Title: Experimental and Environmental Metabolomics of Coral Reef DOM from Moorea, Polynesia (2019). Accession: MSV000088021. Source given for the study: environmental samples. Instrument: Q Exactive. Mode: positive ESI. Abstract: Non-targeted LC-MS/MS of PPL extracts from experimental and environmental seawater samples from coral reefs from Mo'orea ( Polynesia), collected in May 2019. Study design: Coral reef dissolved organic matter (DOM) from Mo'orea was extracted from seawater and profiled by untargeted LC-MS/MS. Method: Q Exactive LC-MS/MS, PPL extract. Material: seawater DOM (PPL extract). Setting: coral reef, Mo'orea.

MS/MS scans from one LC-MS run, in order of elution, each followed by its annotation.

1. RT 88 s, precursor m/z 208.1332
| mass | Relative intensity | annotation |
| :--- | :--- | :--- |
| 87.0442 | 3 |  |
| 91.0541 | 3 |  |
| 95.0492 | 2 |  |
| 99.0439 | 2 |  |
| 102.0551 | 5 | C4H8NO2+ |
| 105.0698 | 3 |  |
| 107.0491 | 11 | C7H7O+ |
| 129.0543 | 2 |  |
| 148.0752 | 2 |  |
| 149.0598 | 92 | C9H9O2+ |
| 155.0702 | 3 |  |
| 162.0910 | 5 | C10H12NO+ |
| 163.0388 | 3 |  |
| 166.0860 | 2 |  |
| 173.0810 | 2 |  |
| 180.1026 | 3 |  |
| 190.0846 | 7 |  |
| 190.1226 | 6 | C12H16NO+ |
| 208.1333 | 100 | C12H18NO2+ precursor |
Which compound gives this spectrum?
Composition C12H18NO2+; not identified further. (p = 0.98)

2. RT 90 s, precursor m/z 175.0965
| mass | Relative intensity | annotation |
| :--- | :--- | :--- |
| 83.0493 | 6 | C5H7O+ |
| 87.0442 | 100 | C4H7O2+ |
| 91.0541 | 2 |  |
| 93.0697 | 2 |  |
| 97.0286 | 3 |  |
| 97.0648 | 10 | C6H9O+ |
| 99.0441 | 2 |  |
| 101.0599 | 5 | C5H9O2+ |
| 111.0440 | 12 | C6H7O2+ |
| 111.0804 | 6 | C7H11O+ |
| 115.0754 | 3 |  |
| 119.0855 | 3 |  |
| 129.0549 | 5 | C6H9O3+ |
| 133.0760 | 2 |  |
| 139.0755 | 4 |  |
| 147.0802 | 3 |  |
| 151.9388 | 3 |  |
| 158.0810 | 3 |  |
Which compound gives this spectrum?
Composition C8H15O4+; not identified further. (p = 1.00)

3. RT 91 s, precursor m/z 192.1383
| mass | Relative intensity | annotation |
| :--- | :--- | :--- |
| 87.0441 | 1 |  |
| 97.0648 | 3 | C6H9O+ |
| 100.0756 | 4 | C5H10NO+ |
| 105.0699 | 7 | C8H9+ |
| 109.0645 | 2 |  |
| 111.0440 | 2 |  |
| 111.0801 | 2 |  |
| 119.0492 | 70 | C8H7O+ |
| 129.0544 | 2 |  |
| 133.0648 | 27 | C9H9O+ |
| 139.0757 | 2 |  |
| 157.0862 | 2 |  |
| 192.1383 | 100 | C12H18NO+ precursor |
Which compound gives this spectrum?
Composition C12H18NO+; not identified further. Likely class: Benzene and substituted derivatives. (p = 1.00)

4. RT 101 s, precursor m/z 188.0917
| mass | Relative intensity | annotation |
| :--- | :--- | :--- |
| 81.0702 | 22 | C6H9+ |
| 82.0734 | 21 |  |
| 83.0494 | 36 | C5H7O+ |
| 83.0859 | 27 | C6H11+ |
| 84.0446 | 45 | C4H6NO+ |
| 86.0601 | 26 | C4H8NO+ |
| 88.0758 | 19 | C4H10NO+ |
| 97.0648 | 32 | C6H9O+ |
| 97.1012 | 17 | C7H13+ |
| 99.0441 | 20 | C5H7O2+ |
| 100.0757 | 25 | C5H10NO+ |
| 107.0855 | 23 |  |
| 109.0651 | 26 | C7H9O+ |
| 110.0603 | 19 | C6H8NO+ |
| 111.0441 | 78 | C6H7O2+ |
| 114.0552 | 32 | C5H8NO2+ |
| 124.0839 | 17 |  |
| 125.0598 | 63 | C7H9O2+ |
| 125.0965 | 32 |  |
| 126.0551 | 48 | C6H8NO2+ |
| 128.0707 | 79 | C6H10NO2+ |
| 129.0552 | 20 | C6H9O3+ |
| 135.0807 | 24 |  |
| 142.0855 | 63 | C7H12NO2+ |
| 143.0705 | 19 | C7H11O3+ |
| 143.0815 | 25 |  |
| 146.0809 | 61 | C6H12NO3+ |
| 152.0803 | 19 |  |
| 153.0549 | 100 | C8H9O3+ |
| 153.0912 | 40 |  |
| 170.0795 | 73 |  |
| 170.1172 | 50 |  |
| 170.1536 | 21 |  |
| 171.0653 | 88 | C8H11O4+ |
| 171.1022 | 23 |  |
| 188.0917 | 68 | C8H14NO4+ precursor |
What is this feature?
Composition C8H14NO4+; not identified further. (p = 0.99)

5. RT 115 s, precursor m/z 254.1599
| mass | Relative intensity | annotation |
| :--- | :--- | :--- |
| 77.0600 | 4 |  |
| 87.0442 | 100 | C4H7O2+ |
| 89.0598 | 13 | C4H9O2+ |
| 103.0391 | 27 | C4H7O3+ |
| 103.0754 | 6 | C5H11O2+ |
| 107.0704 | 5 | C4H11O3+ |
| 121.0498 | 2 |  |
| 131.0704 | 11 | C6H11O3+ |
| 133.0863 | 4 |  |
| 163.0967 | 74 | C7H15O4+ |
| 191.0914 | 27 | C8H15O5+ |
| 209.1022 | 90 | C8H17O6+ |
| 219.1013 | 4 |  |
| 219.1230 | 8 | C10H19O5+ |
| 236.1291 | 2 |  |
| 237.1124 | 5 |  |
| 254.1574 | 9 | C10H24NO6+ precursor |
What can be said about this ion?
Composition C10H24NO6+; not identified further. (p = 0.98)

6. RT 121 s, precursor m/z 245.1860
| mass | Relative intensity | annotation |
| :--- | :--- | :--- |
| 83.0857 | 5 | C6H11+ |
| 86.0967 | 3 |  |
| 99.0442 | 10 | C5H7O2+ |
| 100.1121 | 84 | C6H14N+ |
| 111.0444 | 2 |  |
| 114.0916 | 2 |  |
| 117.1386 | 6 | C6H17N2+ |
| 123.0442 | 3 |  |
| 140.0707 | 5 |  |
| 141.0547 | 13 |  |
| 158.0816 | 2 |  |
| 182.0816 | 2 |  |
| 200.0908 | 3 |  |
| 209.1649 | 20 | C12H21N2O+ |
| 210.1487 | 4 | C12H20NO2+ |
| 227.1757 | 9 | C12H23N2O2+ |
| 228.1596 | 2 |  |
| 245.1862 | 100 | C12H25N2O3+ precursor |
What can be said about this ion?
Likely formula C12H24N2O3 ([M+H]+, ion C12H25N2O3+). (p = 0.95).
Possible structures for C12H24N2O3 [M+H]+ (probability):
- 6-(6-aminohexylamino)-6-oxohexanoic acid, NCCCCCCNC(=O)CCCCC(=O)O (in silico) 22%
- other 78%

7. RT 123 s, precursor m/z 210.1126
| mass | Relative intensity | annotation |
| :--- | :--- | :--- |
| 87.0442 | 15 | C4H7O2+ |
| 89.0598 | 7 |  |
| 99.0443 | 2 |  |
| 107.0704 | 15 | C4H11O3+ |
| 131.0703 | 4 |  |
| 165.0548 | 100 | C9H9O3+ |
| 175.0968 | 6 |  |
| 192.1019 | 2 |  |
| 210.1126 | 35 | C11H16NO3+ precursor |
Best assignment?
Composition C11H16NO3+; not identified further. (p = 1.00)

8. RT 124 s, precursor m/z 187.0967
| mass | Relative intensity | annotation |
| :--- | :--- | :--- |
| 79.0544 | 10 | C6H7+ |
| 81.0701 | 72 | C6H9+ |
| 83.0492 | 8 | C5H7O+ |
| 85.0649 | 7 | C5H9O+ |
| 90.9479 | 7 |  |
| 95.0491 | 10 | C6H7O+ |
| 95.0856 | 38 | C7H11+ |
| 97.0648 | 13 | C6H9O+ |
| 99.0442 | 13 | C5H7O2+ |
| 99.0805 | 54 | C6H11O+ |
| 105.0700 | 16 | C8H9+ |
| 105.9347 | 6 |  |
| 107.0856 | 6 | C8H11+ |
| 109.0283 | 7 | C6H5O2+ |
| 109.0649 | 57 | C7H9O+ |
| 109.1014 | 5 | C8H13+ |
| 111.0441 | 24 | C6H7O2+ |
| 119.9756 | 5 |  |
| 123.0804 | 46 | C8H11O+ |
| 123.9454 | 9 |  |
| 124.0838 | 5 |  |
| 127.0393 | 10 | C6H7O3+ |
| 127.0754 | 37 | C7H11O2+ |
| 128.9506 | 8 |  |
| 129.0546 | 11 | C6H9O3+ |
| 133.0648 | 10 | C9H9O+ |
| 135.9454 | 5 |  |
| 141.0547 | 5 | C7H9O3+ |
| 141.0910 | 100 | C8H13O2+ |
| 151.0754 | 62 | C9H11O2+ |
| 152.0789 | 8 |  |
| 155.0341 | 5 |  |
| 163.9402 | 18 |  |
| 169.0860 | 47 | C9H13O3+ |
| 181.9505 | 6 |  |
| 187.0947 | 25 | C9H15O4+ precursor |
Best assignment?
Composition C9H15O4+; not identified further. (p = 1.00)

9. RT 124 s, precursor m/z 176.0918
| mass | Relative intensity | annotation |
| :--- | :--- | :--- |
| 79.0543 | 2 |  |
| 83.0491 | 3 |  |
| 87.0441 | 5 | C4H7O2+ |
| 88.0478 | 5 |  |
| 95.0493 | 10 | C6H7O+ |
| 98.0963 | 3 |  |
| 99.0437 | 4 | C5H7O2+ |
| 100.0758 | 2 |  |
| 106.9917 | 3 |  |
| 113.0597 | 81 | C6H9O2+ |
| 116.1066 | 3 |  |
| 123.0441 | 18 | C7H7O2+ |
| 123.0802 | 2 |  |
| 125.0023 | 4 |  |
| 130.0652 | 12 |  |
| 141.0546 | 71 | C7H9O3+ |
| 141.0909 | 4 |  |
| 148.0752 | 4 |  |
| 148.1116 | 2 |  |
| 158.0604 | 15 |  |
| 158.0963 | 3 |  |
| 159.0653 | 100 | C7H11O4+ |
Identity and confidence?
Likely formula C7H10O4 ([M+NH4]+, ion C7H14NO4+). (p = 0.91)

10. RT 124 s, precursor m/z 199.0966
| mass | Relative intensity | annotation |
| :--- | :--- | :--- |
| 79.0543 | 11 | C6H7+ |
| 81.0337 | 5 | C5H5O+ |
| 81.0700 | 13 | C6H9+ |
| 83.0493 | 9 | C5H7O+ |
| 85.0286 | 6 | C4H5O2+ |
| 91.0541 | 7 | C7H7+ |
| 93.0699 | 46 | C7H9+ |
| 95.0492 | 45 | C6H7O+ |
| 95.0852 | 9 | C7H11+ |
| 97.0284 | 5 | C5H5O2+ |
| 97.0648 | 19 | C6H9O+ |
| 99.0440 | 30 | C5H7O2+ |
| 107.0855 | 27 | C8H11+ |
| 109.0651 | 24 | C7H9O+ |
| 111.0440 | 16 | C6H7O2+ |
| 111.0805 | 43 | C7H11O+ |
| 117.0699 | 11 | C9H9+ |
| 121.0648 | 40 | C8H9O+ |
| 121.1011 | 8 | C9H13+ |
| 123.0443 | 10 | C7H7O2+ |
| 123.0803 | 5 | C8H11O+ |
| 125.0598 | 13 | C7H9O2+ |
| 125.0960 | 10 | C8H13O+ |
| 127.0755 | 7 | C7H11O2+ |
| 135.0805 | 70 | C9H11O+ |
| 137.0962 | 5 | C9H13O+ |
| 139.0394 | 6 | C7H7O3+ |
| 139.0754 | 96 | C8H11O2+ |
| 141.0545 | 8 | C7H9O3+ |
| 153.0549 | 12 | C8H9O3+ |
| 153.0910 | 46 | C9H13O2+ |
| 155.0708 | 7 | C8H11O3+ |
| 163.0755 | 48 | C10H11O2+ |
| 181.0499 | 6 |  |
| 181.0859 | 100 | C10H13O3+ |
| 199.0958 | 38 | C10H15O4+ precursor |
Identity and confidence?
Likely formula C10H14O4 ([M+H]+, ion C10H15O4+). (p = 0.87)

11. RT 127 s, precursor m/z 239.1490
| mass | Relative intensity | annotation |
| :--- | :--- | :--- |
| 89.0598 | 100 | C4H9O2+ |
| 107.0703 | 3 |  |
| 133.0860 | 44 | C6H13O3+ |
| 151.0966 | 3 |  |
| 177.1122 | 4 | C8H17O4+ |
| 195.1229 | 3 |  |
| 239.1491 | 11 | C10H23O6+ precursor |
Best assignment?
Composition C10H23O6+; not identified further. Likely class: Organooxygen compounds. Possibly formed in the source. (p = 1.00)

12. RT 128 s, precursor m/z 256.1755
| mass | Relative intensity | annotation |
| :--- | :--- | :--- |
| 87.0442 | 3 |  |
| 89.0598 | 100 | C4H9O2+ (*CCOCCO) |
| 107.0703 | 2 |  |
| 133.0860 | 69 | C6H13O3+ (*CCOCCOCCO) |
| 151.0966 | 7 | C6H15O4+ (*OCCOCCOCCO) |
| 177.1122 | 9 | C8H17O4+ (*CCOCCOCCOCCO) |
| 195.1228 | 5 | C8H19O5+ (*OCCOCCOCCOCCO) |
| 239.1490 | 79 | C10H23O6+ |
Annotation?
C10H22O6, seen as [M+NH4]+; assigned to pentaethylene glycol, OCCOCCOCCOCCOCCO. Likely class: Organooxygen compounds. (p = 0.91).
Possible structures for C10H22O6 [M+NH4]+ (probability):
- pentaethylene glycol, OCCOCCOCCOCCOCCO 91%
- other 9%
